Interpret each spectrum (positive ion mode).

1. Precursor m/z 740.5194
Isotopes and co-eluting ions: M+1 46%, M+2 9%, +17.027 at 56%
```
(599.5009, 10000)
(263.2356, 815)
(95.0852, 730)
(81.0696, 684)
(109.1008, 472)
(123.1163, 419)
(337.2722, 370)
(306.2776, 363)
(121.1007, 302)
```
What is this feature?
Lipid: PE 36:4 (C41H74NO8P, [M+H]+). Retention time: 10.3 min. Collision energy 27.
Peaks:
  81.0696 C6H9+
  95.0852 C7H11+
  109.1008 C8H13+
  123.1163 C9H15+
  263.2356 C18H31O+
  599.5009 C39H67O4+

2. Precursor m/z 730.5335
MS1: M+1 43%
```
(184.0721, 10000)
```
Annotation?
The ion is C40H77NO8P+. Class: Glycerophospholipids. Estimated probability 1.00. Retention time: 10.4 min. Collision energy 27.
Peaks:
  184.0721 C5H15NO4P+

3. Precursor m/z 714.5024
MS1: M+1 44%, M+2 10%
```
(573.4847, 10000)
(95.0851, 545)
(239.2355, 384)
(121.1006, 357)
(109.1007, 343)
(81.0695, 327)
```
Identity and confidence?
[M+H]+ of PE 34:3, C39H72NO8P (rule-based lipid annotation). Retention time: 10.4 min. Collision energy 27.
Peaks:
  95.0851 C7H11+
  573.4847 C37H65O4+

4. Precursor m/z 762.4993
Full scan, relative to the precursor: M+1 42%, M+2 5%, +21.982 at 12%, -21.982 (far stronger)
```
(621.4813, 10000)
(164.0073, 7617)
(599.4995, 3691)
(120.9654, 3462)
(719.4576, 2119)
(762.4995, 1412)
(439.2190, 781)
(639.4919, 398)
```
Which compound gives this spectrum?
Likely formula C41H74NO8P ([M+Na]+, ion C41H74NNaO8P+). Class: Glycerophospholipids. Estimated probability 0.94. Retention time: 10.4 min. Collision energy 27.
Peaks:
  164.0073 C2H8NNaO4P+
  621.4813 C39H66NaO4+
  719.4576 C39H69NaO8P+ loss of C2H5N
  762.4995 C41H74NNaO8P+ precursor

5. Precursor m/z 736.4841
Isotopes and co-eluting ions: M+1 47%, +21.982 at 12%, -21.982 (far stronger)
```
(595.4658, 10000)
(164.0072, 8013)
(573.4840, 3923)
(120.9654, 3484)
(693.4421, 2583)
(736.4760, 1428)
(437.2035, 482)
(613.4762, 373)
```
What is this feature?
Likely formula C39H72NO8P ([M+Na]+, ion C39H72NNaO8P+). Class: Glycerophospholipids. Estimated probability 0.99. Retention time: 10.4 min. Collision energy 27.
Peaks:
  164.0072 C2H8NNaO4P+
  437.2035 C21H35NaO6P+
  595.4658 C37H64NaO4+
  693.4421 C37H67NaO8P+ loss of C2H5N

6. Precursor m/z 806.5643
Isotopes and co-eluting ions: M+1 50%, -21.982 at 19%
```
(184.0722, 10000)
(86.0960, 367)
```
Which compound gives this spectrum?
[M+H]+ of PC 38:6, C46H80NO8P. Estimated probability 0.96. Retention time: 10.4 min. Collision energy 27.
Peaks:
  184.0722 C5H15NO4P+

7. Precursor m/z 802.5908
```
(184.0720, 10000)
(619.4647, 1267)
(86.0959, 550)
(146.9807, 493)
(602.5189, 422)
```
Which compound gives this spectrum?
[M+H]+ of PC 36:2;O, C44H84NO9P. Estimated probability 0.90. Retention time: 10.5 min. Collision energy 27.
Peaks:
  86.0959 C5H12N+
  184.0720 C5H15NO4P+
  602.5189 C35H73NO4P+
  619.4647 C34H68O7P+

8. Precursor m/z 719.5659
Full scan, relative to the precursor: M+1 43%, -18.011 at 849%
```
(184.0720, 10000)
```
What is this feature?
Likely formula C39H79N2O7P ([M+H]+, ion C39H80N2O7P+). Estimated probability 0.91. Retention time: 10.5 min. Collision energy 27.
Peaks:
  184.0720 C5H15NO4P+

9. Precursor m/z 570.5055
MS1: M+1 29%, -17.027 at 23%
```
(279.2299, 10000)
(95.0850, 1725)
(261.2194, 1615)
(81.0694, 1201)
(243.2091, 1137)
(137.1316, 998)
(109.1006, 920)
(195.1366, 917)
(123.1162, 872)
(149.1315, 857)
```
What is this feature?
Likely formula C34H64O5 ([M+NH4]+, ion C34H68NO5+). Class: Fatty Acyls. Estimated probability 0.96. Retention time: 10.6 min. Collision energy 27.
Peaks:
  81.0694 C6H9+
  95.0850 C7H11+
  109.1006 C8H13+
  123.1162 C9H15+
  137.1316 C10H17+
  149.1315 C11H17+
  195.1366 C12H19O2+
  243.2091 C18H27+
  261.2194 C18H29O+
  279.2299 C18H31O2+

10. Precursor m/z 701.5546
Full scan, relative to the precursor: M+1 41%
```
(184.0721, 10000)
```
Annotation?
Likely formula C39H77N2O6P ([M+H]+, ion C39H78N2O6P+). Class: Sphingolipids. Estimated probability 1.00. Retention time: 10.6 min. Collision energy 27.
Peaks:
  184.0721 C5H15NO4P+

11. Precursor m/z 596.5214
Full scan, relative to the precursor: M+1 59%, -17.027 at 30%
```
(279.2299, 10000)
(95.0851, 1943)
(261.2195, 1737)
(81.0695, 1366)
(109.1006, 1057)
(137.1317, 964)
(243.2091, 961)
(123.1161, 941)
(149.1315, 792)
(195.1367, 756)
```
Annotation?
Likely formula C36H66O5 ([M+NH4]+, ion C36H70NO5+). Class: Fatty Acyls. Estimated probability 0.95. Retention time: 10.7 min. Collision energy 27.
Candidates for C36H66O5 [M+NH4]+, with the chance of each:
  8% CCCCCCC(O)CC=CCCCCCCCC(=O)OC(CC=CCCCCCCCC(=O)O)CCCCCC
  3% CCCCCCC(O)CC=CCCCCCCCC(=O)OC(=O)CCCCCCCC=CCC(O)CCCCCC
  89% none of these
Peaks:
  81.0695 C6H9+
  95.0851 C7H11+
  109.1006 C8H13+
  123.1161 C9H15+
  137.1317 C10H17+
  149.1315 C11H17+
  195.1367 C12H19O2+
  243.2091 C18H27+
  261.2195 C18H29O+
  279.2299 C18H31O2+

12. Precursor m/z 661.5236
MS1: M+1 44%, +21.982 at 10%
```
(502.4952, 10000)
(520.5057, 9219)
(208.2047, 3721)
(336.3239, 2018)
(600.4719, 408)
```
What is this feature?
C36H73N2O6P, [M+H]+: PE-Cer 14:1;O2/20:0 or an isomer (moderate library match). Compound class: ceramide phosphoethanolamine. Retention time: 10.7 min. Collision energy 27.
Peaks:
  502.4952 C34H64NO+
  520.5057 C34H66NO2+
  600.4719 C34H67NO5P+ loss of C2H7NO

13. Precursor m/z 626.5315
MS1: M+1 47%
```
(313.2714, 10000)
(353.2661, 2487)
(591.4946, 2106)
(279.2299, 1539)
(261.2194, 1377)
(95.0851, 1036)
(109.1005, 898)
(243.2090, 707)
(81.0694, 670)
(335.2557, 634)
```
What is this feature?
Best ion formula, uncertain: C37H72NO6+. Retention time: 10.7 min. Collision energy 27.
Peaks:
  81.0694 C6H9+
  95.0851 C7H11+
  109.1005 C8H13+
  243.2090 C18H27+
  261.2194 C18H29O+
  279.2299 C18H31O2+
  313.2714 C19H37O3+
  335.2557 C21H35O3+
  353.2661 C21H37O4+
  591.4946 C37H67O5+ loss of H2O + NH3

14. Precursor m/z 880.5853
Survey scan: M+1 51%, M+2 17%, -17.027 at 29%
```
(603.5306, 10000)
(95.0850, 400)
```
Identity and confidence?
[M+NH4]+ of PI 36:2, C45H83O13P (rule-based lipid annotation). Retention time: 10.8 min. Collision energy 27.
Peaks:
  95.0850 C7H11+
  603.5306 C39H71O4+

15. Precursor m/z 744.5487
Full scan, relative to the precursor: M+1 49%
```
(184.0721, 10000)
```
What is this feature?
Likely formula C41H78NO8P ([M+H]+, ion C41H79NO8P+). Class: Glycerophospholipids. Estimated probability 1.00. Retention time: 10.8 min. Collision energy 27.
Peaks:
  184.0721 C5H15NO4P+

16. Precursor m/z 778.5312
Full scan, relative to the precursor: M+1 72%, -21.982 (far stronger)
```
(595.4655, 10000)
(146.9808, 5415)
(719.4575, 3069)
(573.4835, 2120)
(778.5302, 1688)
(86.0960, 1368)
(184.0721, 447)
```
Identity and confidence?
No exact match. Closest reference: PC 34:1 ([M+Na]+ 782.5670), shifted by -4.0313 (-H4). Formula C42H78NO8P, [M+Na]+. Probably four fewer hydrogens (two more double bonds or rings); the site is not known. Retention time: 10.8 min. Collision energy 27.
Peaks:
  86.0960 C5H12N+
  146.9808 C2H5NaO4P+
  719.4575 C39H69NaO8P+ loss of C3H9N
  778.5302 C42H78NNaO8P+ precursor

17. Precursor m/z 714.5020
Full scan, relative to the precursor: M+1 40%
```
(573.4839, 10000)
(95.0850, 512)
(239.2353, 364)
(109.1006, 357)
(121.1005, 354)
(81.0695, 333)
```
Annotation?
Lipid: PE 34:3 (C39H72NO8P, [M+H]+). Retention time: 10.8 min. Collision energy 27.
Peaks:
  95.0850 C7H11+
  573.4839 C37H65O4+

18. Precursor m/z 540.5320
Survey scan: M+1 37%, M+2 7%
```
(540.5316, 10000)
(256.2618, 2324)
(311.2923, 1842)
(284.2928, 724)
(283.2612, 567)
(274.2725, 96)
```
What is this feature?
The ion is C34H70NO3+. Estimated probability 0.99. Retention time: 10.9 min. Collision energy 27.
Peaks:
  256.2618 C16H34NO+
  274.2725 C16H36NO2+
  283.2612 C18H35O2+
  284.2928 C18H38NO+
  311.2923 C20H39O2+
  540.5316 C34H70NO3+ precursor

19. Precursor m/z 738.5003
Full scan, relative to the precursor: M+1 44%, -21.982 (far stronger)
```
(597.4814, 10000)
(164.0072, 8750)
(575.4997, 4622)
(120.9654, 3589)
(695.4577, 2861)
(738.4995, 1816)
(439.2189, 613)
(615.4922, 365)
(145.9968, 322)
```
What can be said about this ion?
Likely formula C39H74NO8P ([M+Na]+, ion C39H74NNaO8P+). Class: Glycerophospholipids. Estimated probability 0.94. Retention time: 10.9 min. Collision energy 27.
Peaks:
  164.0072 C2H8NNaO4P+
  439.2189 C21H37NaO6P+
  597.4814 C37H66NaO4+
  695.4577 C37H69NaO8P+ loss of C2H5N
  738.4995 C39H74NNaO8P+ precursor

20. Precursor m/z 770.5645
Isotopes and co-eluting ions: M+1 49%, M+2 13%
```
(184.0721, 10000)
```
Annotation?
The ion is C43H81NO8P+. Class: Glycerophospholipids. Estimated probability 0.99. Retention time: 10.9 min. Collision energy 27.
Peaks:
  184.0721 C5H15NO4P+

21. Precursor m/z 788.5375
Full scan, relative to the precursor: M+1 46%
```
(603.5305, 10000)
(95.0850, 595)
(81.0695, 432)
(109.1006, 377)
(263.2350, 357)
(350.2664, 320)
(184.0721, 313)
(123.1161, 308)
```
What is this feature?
The ion is C42H79NO10P+. Class: Glycerophospholipids. Estimated probability 1.00. Retention time: 10.9 min. Collision energy 27.
Peaks:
  81.0695 C6H9+
  95.0850 C7H11+

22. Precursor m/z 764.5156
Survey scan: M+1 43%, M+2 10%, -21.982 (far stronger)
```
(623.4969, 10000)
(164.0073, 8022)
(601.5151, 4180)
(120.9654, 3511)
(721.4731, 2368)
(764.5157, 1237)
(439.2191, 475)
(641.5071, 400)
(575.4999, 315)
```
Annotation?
Likely formula C41H76NO8P ([M+Na]+, ion C41H76NNaO8P+). Class: Glycerophospholipids. Estimated probability 0.98. Retention time: 11.0 min. Collision energy 27.
Peaks:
  164.0073 C2H8NNaO4P+
  623.4969 C39H68NaO4+
  721.4731 C39H71NaO8P+ loss of C2H5N
  764.5157 C41H76NNaO8P+ precursor

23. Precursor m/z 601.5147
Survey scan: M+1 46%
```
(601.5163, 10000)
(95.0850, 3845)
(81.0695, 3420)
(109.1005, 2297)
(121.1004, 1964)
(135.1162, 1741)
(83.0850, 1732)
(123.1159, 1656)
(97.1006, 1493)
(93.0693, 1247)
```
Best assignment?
Likely formula C39H70O5 ([M+H-H2O]+, ion C39H69O4+). Class: Glycerolipids. Estimated probability 0.94. Retention time: 11.0 min. Collision energy 27.
Peaks:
  81.0695 C6H9+
  83.0850 C6H11+
  93.0693 C7H9+
  95.0850 C7H11+
  97.1006 C7H13+
  109.1005 C8H13+
  121.1004 C9H13+
  123.1159 C9H15+
  135.1162 C10H15+
  601.5163 C39H69O4+ precursor

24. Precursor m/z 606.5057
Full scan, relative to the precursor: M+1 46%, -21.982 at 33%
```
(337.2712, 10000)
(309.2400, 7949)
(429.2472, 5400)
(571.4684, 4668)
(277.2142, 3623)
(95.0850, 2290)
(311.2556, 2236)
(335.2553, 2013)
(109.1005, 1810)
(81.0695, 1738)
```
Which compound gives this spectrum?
diacylglycerol; DG 16:2_18:2; C37H64O5; [M+NH4]+. Retention time: 11.0 min. Collision energy 27.
Peaks:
  81.0695 C6H9+
  95.0850 C7H11+
  109.1005 C8H13+
  277.2142 C18H29O2+
  309.2400 C19H33O3+
  311.2556 C19H35O3+
  335.2553 C21H35O3+
  337.2712 C21H37O3+
  571.4684 C37H63O4+ loss of H2O + NH3

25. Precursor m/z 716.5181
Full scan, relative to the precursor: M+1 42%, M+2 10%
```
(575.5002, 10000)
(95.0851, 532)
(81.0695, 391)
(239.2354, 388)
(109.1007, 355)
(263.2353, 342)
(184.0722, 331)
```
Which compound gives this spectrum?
PE 34:2, C39H74NO8P, [M+H]+; phosphatidylethanolamine by its class-specific fragments. Retention time: 11.0 min. Collision energy 27.
Peaks:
  95.0851 C7H11+
  575.5002 C37H67O4+

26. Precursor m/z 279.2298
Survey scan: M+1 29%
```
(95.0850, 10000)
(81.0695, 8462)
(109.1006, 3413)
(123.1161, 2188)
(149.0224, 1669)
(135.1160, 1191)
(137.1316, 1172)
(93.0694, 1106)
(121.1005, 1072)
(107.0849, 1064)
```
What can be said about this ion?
Lipid FA 18:3 (C18H30O2, [M+H]+), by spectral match. Compound class: fatty acid. Retention time: 11.1 min. Collision energy 27.
Peaks:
  81.0695 C6H9+
  93.0694 C7H9+
  95.0850 C7H11+
  107.0849 C8H11+
  109.1006 C8H13+
  121.1005 C9H13+
  123.1161 C9H15+
  135.1160 C10H15+
  137.1316 C10H17+

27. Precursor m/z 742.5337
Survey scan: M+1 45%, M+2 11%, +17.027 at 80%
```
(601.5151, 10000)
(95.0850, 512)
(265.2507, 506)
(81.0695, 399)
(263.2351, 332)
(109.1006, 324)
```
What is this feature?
[M+H]+ of PE 36:3, C41H76NO8P (rule-based lipid annotation). Sum composition; the individual chains are not resolved. Retention time: 11.1 min. Collision energy 27.
Peaks:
  95.0850 C7H11+
  265.2507 C18H33O+
  601.5151 C39H69O4+

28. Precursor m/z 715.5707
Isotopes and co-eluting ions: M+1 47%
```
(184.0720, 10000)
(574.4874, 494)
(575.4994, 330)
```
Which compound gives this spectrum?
[M+H]+ of SM 35:2;O2, C40H79N2O6P (rule-based lipid annotation). Retention time: 11.1 min. Collision energy 27.
Peaks:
  184.0720 C5H15NO4P+

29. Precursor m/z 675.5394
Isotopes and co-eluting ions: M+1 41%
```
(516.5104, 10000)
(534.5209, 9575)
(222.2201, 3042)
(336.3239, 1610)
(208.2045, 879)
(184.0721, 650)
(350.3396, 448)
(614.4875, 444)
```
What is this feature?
The ion is C37H76N2O6P+. Class: Organic phosphoric acids and derivatives. Estimated probability 1.00. Retention time: 11.1 min. Collision energy 27.
Peaks:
  184.0721 C5H15NO4P+
  208.2045 C14H26N+
  222.2201 C15H28N+
  336.3239 C22H42NO+
  350.3396 C23H44NO+
  516.5104 C35H66NO+
  534.5209 C35H68NO2+
  614.4875 C35H69NO5P+ loss of C2H7NO

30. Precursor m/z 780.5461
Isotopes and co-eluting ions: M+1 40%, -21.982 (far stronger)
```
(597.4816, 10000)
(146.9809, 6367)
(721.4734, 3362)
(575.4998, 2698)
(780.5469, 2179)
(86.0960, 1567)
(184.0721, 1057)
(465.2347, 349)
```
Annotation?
Likely formula C42H80NO8P ([M+Na]+, ion C42H80NNaO8P+). Class: Glycerophospholipids. Estimated probability 0.98. Retention time: 11.1 min. Collision energy 27.
Peaks:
  86.0960 C5H12N+
  146.9809 C2H5NaO4P+
  721.4734 C39H71NaO8P+ loss of C3H9N
  780.5469 C42H80NNaO8P+ precursor

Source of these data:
Species: Helicoverpa armigera
MS platform: Thermo Fusion Tribrid Orbitrap
Time: mid response (12-24 h)
Material: whole larvae
Method: positive mode
Medium: artificial diet
Treatment: artificial diet (control)
Sample metadata: sample source: Mid
Data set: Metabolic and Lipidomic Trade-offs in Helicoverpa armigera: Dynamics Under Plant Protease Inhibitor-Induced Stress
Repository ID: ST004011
